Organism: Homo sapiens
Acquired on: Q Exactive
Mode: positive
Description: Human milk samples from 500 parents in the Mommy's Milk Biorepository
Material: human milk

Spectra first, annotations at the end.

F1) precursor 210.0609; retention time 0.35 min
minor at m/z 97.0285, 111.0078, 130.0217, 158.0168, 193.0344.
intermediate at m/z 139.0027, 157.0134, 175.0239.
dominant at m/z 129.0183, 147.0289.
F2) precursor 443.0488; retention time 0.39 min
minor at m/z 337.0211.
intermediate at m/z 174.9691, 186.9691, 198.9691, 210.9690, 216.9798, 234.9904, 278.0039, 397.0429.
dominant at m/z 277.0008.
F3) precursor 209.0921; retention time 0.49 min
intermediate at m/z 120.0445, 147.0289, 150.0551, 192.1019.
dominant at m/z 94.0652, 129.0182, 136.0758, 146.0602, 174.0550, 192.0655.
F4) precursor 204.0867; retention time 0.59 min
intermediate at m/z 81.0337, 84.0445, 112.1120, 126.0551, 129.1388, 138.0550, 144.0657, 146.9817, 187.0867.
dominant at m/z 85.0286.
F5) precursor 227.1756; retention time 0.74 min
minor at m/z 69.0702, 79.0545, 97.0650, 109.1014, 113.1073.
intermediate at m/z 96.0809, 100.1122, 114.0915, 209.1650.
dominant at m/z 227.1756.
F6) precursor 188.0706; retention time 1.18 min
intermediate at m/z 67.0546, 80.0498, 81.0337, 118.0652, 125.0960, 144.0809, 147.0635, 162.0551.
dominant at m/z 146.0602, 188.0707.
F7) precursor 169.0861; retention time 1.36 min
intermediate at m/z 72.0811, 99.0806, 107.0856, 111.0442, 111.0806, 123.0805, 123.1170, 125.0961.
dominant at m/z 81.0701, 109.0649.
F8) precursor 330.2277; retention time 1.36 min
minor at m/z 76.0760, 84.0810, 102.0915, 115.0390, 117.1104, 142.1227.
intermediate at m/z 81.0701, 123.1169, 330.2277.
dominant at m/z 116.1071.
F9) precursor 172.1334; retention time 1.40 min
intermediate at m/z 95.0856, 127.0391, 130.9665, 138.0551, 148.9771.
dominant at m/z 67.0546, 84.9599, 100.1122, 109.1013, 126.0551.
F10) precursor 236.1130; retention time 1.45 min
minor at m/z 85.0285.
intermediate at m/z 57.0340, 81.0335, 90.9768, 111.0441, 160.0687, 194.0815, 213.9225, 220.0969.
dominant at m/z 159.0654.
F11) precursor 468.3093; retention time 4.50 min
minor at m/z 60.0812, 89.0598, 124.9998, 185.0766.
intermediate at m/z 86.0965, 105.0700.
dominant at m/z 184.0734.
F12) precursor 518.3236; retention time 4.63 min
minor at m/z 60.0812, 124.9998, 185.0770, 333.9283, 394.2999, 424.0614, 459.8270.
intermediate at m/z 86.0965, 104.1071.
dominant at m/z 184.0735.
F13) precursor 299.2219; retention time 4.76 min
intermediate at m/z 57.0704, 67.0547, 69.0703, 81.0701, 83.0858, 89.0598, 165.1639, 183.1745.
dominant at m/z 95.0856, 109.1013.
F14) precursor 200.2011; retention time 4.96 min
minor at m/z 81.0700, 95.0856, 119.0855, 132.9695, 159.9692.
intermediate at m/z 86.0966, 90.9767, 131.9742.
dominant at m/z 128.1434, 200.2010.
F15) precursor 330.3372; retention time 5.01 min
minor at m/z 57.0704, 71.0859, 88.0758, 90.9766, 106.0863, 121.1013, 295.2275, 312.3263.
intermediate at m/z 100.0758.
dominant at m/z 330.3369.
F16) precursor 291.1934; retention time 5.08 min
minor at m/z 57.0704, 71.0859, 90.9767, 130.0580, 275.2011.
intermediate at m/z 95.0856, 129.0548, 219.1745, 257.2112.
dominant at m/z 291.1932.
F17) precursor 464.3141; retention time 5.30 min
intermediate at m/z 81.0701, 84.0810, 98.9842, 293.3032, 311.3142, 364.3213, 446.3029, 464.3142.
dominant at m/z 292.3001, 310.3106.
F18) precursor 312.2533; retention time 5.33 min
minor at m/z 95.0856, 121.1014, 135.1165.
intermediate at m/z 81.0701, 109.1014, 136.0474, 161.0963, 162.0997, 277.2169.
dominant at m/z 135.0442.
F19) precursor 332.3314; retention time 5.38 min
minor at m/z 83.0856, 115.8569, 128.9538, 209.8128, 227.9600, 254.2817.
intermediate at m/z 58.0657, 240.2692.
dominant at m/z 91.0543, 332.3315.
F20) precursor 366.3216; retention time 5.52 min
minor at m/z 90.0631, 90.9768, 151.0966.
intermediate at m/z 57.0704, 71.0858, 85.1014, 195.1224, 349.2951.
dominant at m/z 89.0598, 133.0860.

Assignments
F1 (210.0609): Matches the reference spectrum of Citric acid. Formula C6H8O7, ion [M+NH4]+, structure C(C(=O)O)C(O)(CC(=O)O)C(=O)O. Stereochemistry is not determined.
Peaks: 111.0078 C5H3O3+ loss of CH9NO4; 129.0183 C5H5O4+ loss of CH7NO3; 147.0289 C5H7O5+ loss of CH5NO2; 157.0134 C6H5O5+ loss of 2 H2O + NH3; 175.0239 C6H7O6+ loss of H2O + NH3; 193.0344 C6H9O7+ loss of NH3
F2 (443.0488): Unknown.
F3 (209.0921): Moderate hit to Kynurenine, c1ccc(C(=O)CC(N)C(=O)O)c(N)c1; C10H12N2O3 as [M+H]+. The formula is firmer than the structure. (Organic oxygen compounds > Organooxygen compounds).
Peaks: 94.0652 C6H8N+ loss of C4H5NO3; 120.0445 C7H6NO+ loss of C3H7NO2; 136.0758 C8H10NO+ loss of C2H3NO2; 146.0602 C9H8NO+ loss of CH5NO2; 150.0551 C8H8NO2+ loss of C2H5NO; 174.0550 C10H8NO2+ loss of H2O + NH3; 192.0655 C10H10NO3+ loss of NH3
F4 (204.0867): Composition C8H14NO5+; not identified further.
Peaks: 81.0337 C5H5O+ loss of C3H9NO4; 84.0445 C4H6NO+ loss of C4H8O4; 85.0286 C4H5O2+ loss of C4H9NO3; 126.0551 C6H8NO2+ loss of C2H6O3; 138.0550 C7H8NO2+ loss of CH6O3; 144.0657 C6H10NO3+ loss of C2H4O2
F5 (227.1756): Composition C12H23N2O2+; not identified further.
Peaks: 69.0702 C5H9+ loss of C7H14N2O2; 79.0545 C6H7+ loss of C6H16N2O2; 96.0809 C6H10N+ loss of C6H13NO2; 97.0650 C6H9O+ loss of C6H14N2O; 100.1122 C6H14N+ loss of C6H9NO2; 109.1014 C8H13+ loss of C4H10N2O2; 113.1073 C6H13N2+ loss of C6H10O2; 114.0915 C6H12NO+ loss of C6H11NO; 209.1650 C12H21N2O+ loss of H2O; 227.1756 C12H23N2O2+ precursor
F6 (188.0706): Composition C11H10NO2+; not identified further.
Peaks: 67.0546 C5H7+ loss of C6H3NO2; 80.0498 C5H6N+ loss of C6H4O2; 81.0337 C5H5O+ loss of C6H5NO; 118.0652 C8H8N+ loss of C3H2O2; 144.0809 C10H10N+ loss of CO2; 146.0602 C9H8NO+ loss of C2H2O; 162.0551 C9H8NO2+ loss of C2H2; 188.0707 C11H10NO2+ precursor
F7 (169.0861): Composition C9H13O3+; not identified further.
Peaks: 81.0701 C6H9+ loss of C3H4O3; 99.0806 C6H11O+ loss of C3H2O2; 107.0856 C8H11+ loss of CH2O3; 109.0649 C7H9O+ loss of C2H4O2; 111.0442 C6H7O2+ loss of C3H6O; 111.0806 C7H11O+ loss of C2H2O2; 123.0805 C8H11O+ loss of CH2O2; 125.0961 C8H13O+ loss of CO2
F8 (330.2277): Ion C17H32NO5+, likely [M+H]+ of C17H31NO5; structure open. Class: Fatty Acyls.
Peaks: 76.0760 C3H10NO+; 81.0701 C6H9+; 115.0390 C5H7O3+; 116.1071 C6H14NO+; 123.1169 C9H15+; 330.2277 C17H32NO5+ precursor
Structure candidates for C17H31NO5 [M+H]+, most likely first: COCCN1C(C)(C)CC(OC(=O)CCCC(=O)O)CC1(C)C (in silico), p=9%; COCCN1C(C)(C)CC(OC(=O)CCC(=O)OC)CC1(C)C (in silico), p=6%; none of these, p=85%
F9 (172.1334): Composition C9H18NO2+; not identified further.
Peaks: 67.0546 C5H7+ loss of C4H11NO2; 95.0856 C7H11+ loss of C2H7NO2; 109.1013 C8H13+ loss of CH5NO2
F10 (236.1130): Composition C9H18NO6+; not identified further.
Peaks: 57.0340 C3H5O+ loss of C6H13NO5; 81.0335 C5H5O+ loss of C4H13NO5; 85.0285 C4H5O2+ loss of C5H13NO4; 111.0441 C6H7O2+ loss of C3H11NO4; 159.0654 C7H11O4+ loss of C2H7NO2
Structure candidates for C9H14O6 [M+NH4]+, most likely first: triacetin, CC(=O)OCC(COC(C)=O)OC(C)=O, p=23%; dimethyl 3-acetyloxypentanedioate, COC(=O)CC(CC(=O)OC)OC(C)=O, p=4%; none of these, p=73%
F11 (468.3093): Composition C22H47NO7P+; not identified further. Class: Glycerophospholipids.
Peaks: 86.0965 C5H12N+; 89.0598 C4H9O2+; 105.0700 C8H9+; 124.9998 C2H6O4P+; 184.0734 C5H15NO4P+
F12 (518.3236): Lipid: LPC 18:3 (C26H48NO7P, [M+H]+).
Peaks: 86.0965 C5H12N+; 104.1071 C5H14NO+; 124.9998 C2H6O4P+; 184.0735 C5H15NO4P+
F13 (299.2219): Composition C17H31O4+; not identified further.
Peaks: 57.0704 C4H9+; 67.0547 C5H7+; 69.0703 C5H9+; 81.0701 C6H9+; 83.0858 C6H11+; 95.0856 C7H11+; 109.1013 C8H13+ loss of C9H18O4; 165.1639 C12H21+ loss of C5H10O4; 183.1745 C12H23O+ loss of C5H8O3
F14 (200.2011): Ion C12H26NO+, likely [M+H]+ of C12H25NO; structure open.
Peaks: 81.0700 C6H9+ loss of C6H17NO; 86.0966 C5H12N+ loss of C7H14O; 95.0856 C7H11+ loss of C5H15NO; 128.1434 C8H18N+ loss of C4H8O; 200.2010 C12H26NO+ precursor
F15 (330.3372): Composition C20H44NO2+; not identified further. Estimated probability 1.00.
Peaks: 57.0704 C4H9+; 71.0859 C5H11+; 121.1013 C9H13+; 312.3263 C20H42NO+ loss of H2O; 330.3369 C20H44NO2+ precursor
F16 (291.1934): Ion C16H28NaO3+, likely [M+Na]+ of C16H28O3; structure open. Another ion of the same compound would help confirm this. Estimated probability 0.91.
Peaks: 57.0704 C4H9+; 71.0859 C5H11+; 95.0856 C7H11+ loss of C9H17NaO3; 129.0548 C6H9O3+ loss of C10H19Na; 219.1745 C15H23O+ loss of CH5NaO2; 291.1932 C16H28NaO3+ precursor
F17 (464.3141): [M+H]+ of LPE O-18:2, C23H46NO6P.
Peaks: 81.0701 C6H9+; 84.0810 C5H10N+; 98.9842 H4O4P+; 292.3001 C20H38N+ loss of C3H9O6P; 310.3106 C20H40NO+ loss of C3H7O5P; 364.3213 C23H42NO2+ loss of H5O4P; 446.3029 C23H45NO5P+ loss of H2O; 464.3142 C23H47NO6P+ precursor
F18 (312.2533): Composition C18H34NO3+; not identified further. Estimated probability 0.98.
Peaks: 81.0701 C6H9+; 95.0856 C7H11+; 109.1014 C8H13+; 121.1014 C9H13+ loss of C9H21NO3; 135.0442 C8H7O2+ loss of C10H27NO; 135.1165 C10H15+ loss of C8H19NO3; 161.0963 C11H13O+ loss of C7H21NO2; 277.2169 C18H29O2+ loss of H2O + NH3
F19 (332.3314): Composition C23H42N+; not identified further. Class: Benzene and substituted derivatives. Estimated probability 1.00.
Peaks: 58.0657 C3H8N+; 83.0856 C6H11+; 91.0543 C7H7+; 240.2692 C16H34N+ loss of C7H8; 332.3315 C23H42N+ precursor
F20 (366.3216): Ion C19H44NO5+, likely [M+NH4]+ of C19H40O5; structure open. Class: Organooxygen compounds.
Peaks: 57.0704 C4H9+; 71.0858 C5H11+; 85.1014 C6H13+; 151.0966 C6H15O4+; 195.1224 C8H19O5+ loss of C11H25N; 349.2951 C19H41O5+ loss of NH3
Structure candidates for C19H40O5 [M+NH4]+, most likely first: 2-[2-[2-(2-undecoxyethoxy)ethoxy]ethoxy]ethanol, CCCCCCCCCCCOCCOCCOCCOCCO, p=49%; none of these, p=51%
